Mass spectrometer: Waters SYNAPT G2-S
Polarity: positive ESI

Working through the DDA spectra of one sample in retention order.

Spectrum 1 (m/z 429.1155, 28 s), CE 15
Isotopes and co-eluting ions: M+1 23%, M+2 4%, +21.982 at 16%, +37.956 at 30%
[m=121.0288;h=211, m=149.0232;h=1000, m=150.0276;h=65, m=193.0490;h=671, m=194.0521;h=98, m=237.0753;h=321 [C12H13O5+ loss of C10H8O4], m=297.0372;h=39, m=313.0668;h=33, m=313.0744;h=30, m=341.0638;h=344, m=385.0830;h=124, m=385.0911;h=351 [C20H17O8+ loss of C2H4O], m=386.0918;h=95, m=429.1162;h=427 [C22H21O9+ (precursor)]]
ID: Ion C22H21O9+, likely [M+H]+ of C22H20O9; structure open.
Structure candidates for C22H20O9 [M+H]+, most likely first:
- O=C1OCCOCCOC(=O)c2ccc(cc2)C(=O)OCCOC(=O)c2ccc1cc2 (0.30)
- O=C1OCCOCCOC(=O)c2cccc(c2)C(=O)OCCOC(=O)c2cccc1c2 (0.08)
- not listed (0.62)

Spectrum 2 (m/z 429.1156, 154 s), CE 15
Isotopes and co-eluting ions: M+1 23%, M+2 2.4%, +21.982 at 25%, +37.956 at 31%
[m=121.0286;h=231, m=149.0234;h=1000, m=150.0273;h=39, m=193.0496;h=860, m=194.0526;h=89, m=237.0753;h=299 [C12H13O5+ loss of C10H8O4], m=297.0381;h=39, m=313.0651;h=38, m=341.0639;h=451, m=342.0690;h=94, m=385.0908;h=435 [C20H17O8+ loss of C2H4O], m=386.0918;h=75, m=429.1119;h=303, m=429.1216;h=176 [C22H21O9+ (precursor)]]
ID: Ion C22H21O9+, likely [M+H]+ of C22H20O9; structure open.
Structure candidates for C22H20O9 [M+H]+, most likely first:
- O=C1OCCOCCOC(=O)c2ccc(cc2)C(=O)OCCOC(=O)c2ccc1cc2 (0.30)
- O=C1OCCOCCOC(=O)c2cccc(c2)C(=O)OCCOC(=O)c2cccc1c2 (0.08)
- not listed (0.62)

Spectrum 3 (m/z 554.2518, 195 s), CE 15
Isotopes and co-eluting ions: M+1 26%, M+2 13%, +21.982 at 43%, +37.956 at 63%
[m=163.9786;h=124, m=411.2257;h=311, m=411.2334;h=140, m=412.2313;h=141, m=429.2378;h=693, m=430.2372;h=172, m=500.2208;h=521 [C27H27FN7O2+ loss of 3 H2O], m=501.2219;h=180, m=502.2199;h=137, m=518.2292;h=704 [C27H29FN7O3+ loss of 2 H2O], m=519.2329;h=284, m=536.2397;h=603 [C27H31FN7O4+ loss of H2O], m=537.2422;h=296, m=554.2512;h=1000 [C27H33FN7O5+ (precursor)]]
ID: Formula C27H32FN7O5 ([M+H]+), rings plus double bonds: 15. No structure assigned.

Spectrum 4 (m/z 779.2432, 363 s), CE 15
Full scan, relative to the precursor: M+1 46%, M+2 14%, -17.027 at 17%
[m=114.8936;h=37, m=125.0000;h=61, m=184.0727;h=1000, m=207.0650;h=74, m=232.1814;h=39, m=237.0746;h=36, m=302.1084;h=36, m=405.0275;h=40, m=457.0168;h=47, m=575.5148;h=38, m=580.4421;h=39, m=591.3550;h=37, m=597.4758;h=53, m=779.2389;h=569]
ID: Unassigned.

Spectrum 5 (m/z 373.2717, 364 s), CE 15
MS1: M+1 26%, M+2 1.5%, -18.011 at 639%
[m=105.0692;h=274 [C8H9+], m=119.0840;h=225, m=129.0706;h=238 [C10H9+], m=131.0853;h=407 [C10H11+], m=135.1192;h=230, m=145.1000;h=295, m=147.1164;h=234 [C11H15+], m=159.1183;h=333, m=173.1302;h=243, m=199.1471;h=455, m=213.1615;h=235, m=239.1792;h=408 [C18H23+ loss of C6H14O3], m=355.2619;h=1000 [C24H35O2+ loss of H2O], m=356.2705;h=329 [C24H36O2+•]]
ID: [M+H-2H2O]+ of C24H40O5: cholic acid, CC(CCC(=O)O)C1CCC2C3C(O)CC4CC(O)CCC4(C)C3CC(O)C12C, or an isomer much like it. Class: Steroids and steroid derivatives.
Structure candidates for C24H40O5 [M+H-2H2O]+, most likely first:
- cholic acid, CC(CCC(=O)O)C1CCC2C3C(O)CC4CC(O)CCC4(C)C3CC(O)C12C (0.28)
- Cygnocholic acid, CC(CCC(=O)O)C1CC(O)C2C3C(O)CC4CC(O)CCC4(C)C3CCC12C (0.05)
- CC(CCC(=O)O)C1CCC2C3C(O)CC4CC(O)CCC4(C)C3C(O)CC12C (0.05)
- 1,3,12-Trihydroxycholan-24-oic acid, CC(CCC(=O)O)C1CCC2C3CCC4CC(O)CC(O)C4(C)C3CC(O)C12C (0.05)
- not listed (0.57)

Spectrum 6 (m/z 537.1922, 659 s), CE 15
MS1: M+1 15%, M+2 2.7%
[m=104.1071;h=288 [C5H14NO+], m=105.1105;h=17, m=128.9539;h=13, m=176.9915;h=12, m=221.0182;h=1000, m=222.0216;h=44, m=280.0910;h=677 [C8H20NNaO6P+], m=281.0943;h=45, m=282.0967;h=14]
ID: The ion is C16H40N2NaO12P2+.

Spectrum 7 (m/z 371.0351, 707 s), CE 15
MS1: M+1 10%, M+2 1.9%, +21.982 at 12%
[m=119.0119;h=339, m=119.0730;h=33, m=120.9660;h=695, m=137.0457;h=94 [C5H5N4O+], m=147.0911;h=41 [C9H11N2+], m=159.0282;h=1000, m=160.0295;h=32, m=180.1042;h=58, m=234.9975;h=344 [C5H9NaO7P+ loss of C5H4N4O], m=235.9966;h=31, m=268.2598;h=39, m=268.2676;h=37, m=371.0334;h=33 [C10H13N4NaO8P+ (precursor)], m=371.0400;h=68 [C10H13N4NaO8P+ (precursor)]]
ID: The ion is C10H13N4NaO8P+.

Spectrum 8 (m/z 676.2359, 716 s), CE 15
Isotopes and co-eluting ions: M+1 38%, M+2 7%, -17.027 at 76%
[m=149.0233;h=964, m=193.0498;h=793, m=257.1178;h=154, m=301.1434;h=322, m=338.0954;h=309, m=341.0645;h=411, m=377.0554;h=142, m=385.0908;h=479, m=404.0547;h=648, m=533.1046;h=231 [C21H18FN6O10+ loss of C8H17NO], m=548.1067;h=667 [C22H19FN5O11+ loss of C7H16N2], m=549.1099;h=149, m=659.2103;h=1000 [C29H32FN6O11+ loss of NH3], m=660.2131;h=346]
ID: Formula only (level 4): ion C29H35FN7O11+; adduct uncertain.

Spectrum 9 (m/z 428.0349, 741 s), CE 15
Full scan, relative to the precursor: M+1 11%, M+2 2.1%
[m=119.0359;h=62 [C5H3N4+], m=121.0284;h=83, m=136.0616;h=1000 [C5H6N5+], m=137.0649;h=58, m=149.0232;h=476, m=150.0253;h=28, m=193.0495;h=323, m=194.0520;h=42, m=231.0426;h=26, m=237.0752;h=106 [C6H14N4O4P+ loss of C4H2NO6P], m=267.1330;h=61, m=341.0646;h=172, m=342.0681;h=27, m=385.0899;h=192]
ID: The ion is C10H16N5O10P2+.

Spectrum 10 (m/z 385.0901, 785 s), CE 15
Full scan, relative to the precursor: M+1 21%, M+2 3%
[m=121.0283;h=224, m=139.0378;h=31, m=149.0230;h=1000, m=150.0261;h=94, m=153.0703;h=20, m=193.0493;h=837, m=194.0519;h=63, m=225.0563;h=29, m=297.0361;h=20, m=313.0661;h=25, m=313.0755;h=19, m=341.0645;h=284 [C18H13O7+ loss of C2H4O], m=342.0633;h=29, m=385.0891;h=409 [C20H17O8+ (precursor)]]
ID: The ion is C20H17O8+.

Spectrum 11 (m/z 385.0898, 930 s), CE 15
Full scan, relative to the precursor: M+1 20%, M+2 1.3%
[m=121.0276;h=175, m=121.0328;h=40, m=139.0394;h=36, m=149.0230;h=1000, m=150.0254;h=41, m=193.0493;h=717, m=194.0526;h=62, m=219.0654;h=19, m=269.0418;h=20, m=297.0320;h=23, m=313.0686;h=50, m=341.0641;h=387 [C18H13O7+ loss of C2H4O], m=342.0675;h=28, m=385.0898;h=404 [C20H17O8+ (precursor)]]
ID: The ion is C20H17O8+.

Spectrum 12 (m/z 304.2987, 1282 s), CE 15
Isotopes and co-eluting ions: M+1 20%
[m=128.0624;h=45, m=176.0694;h=51, m=192.1017;h=46, m=212.2374;h=864 [C14H30N+ loss of C7H8], m=213.0948;h=45, m=228.1378;h=53, m=242.1152;h=52, m=250.9675;h=81, m=253.2869;h=46, m=262.1787;h=55, m=266.9944;h=46, m=267.0015;h=67, m=272.1623;h=70, m=304.2988;h=1000 [C21H38N+ (precursor)]]
ID: The ion is C21H38N+. Class: Benzene and substituted derivatives.
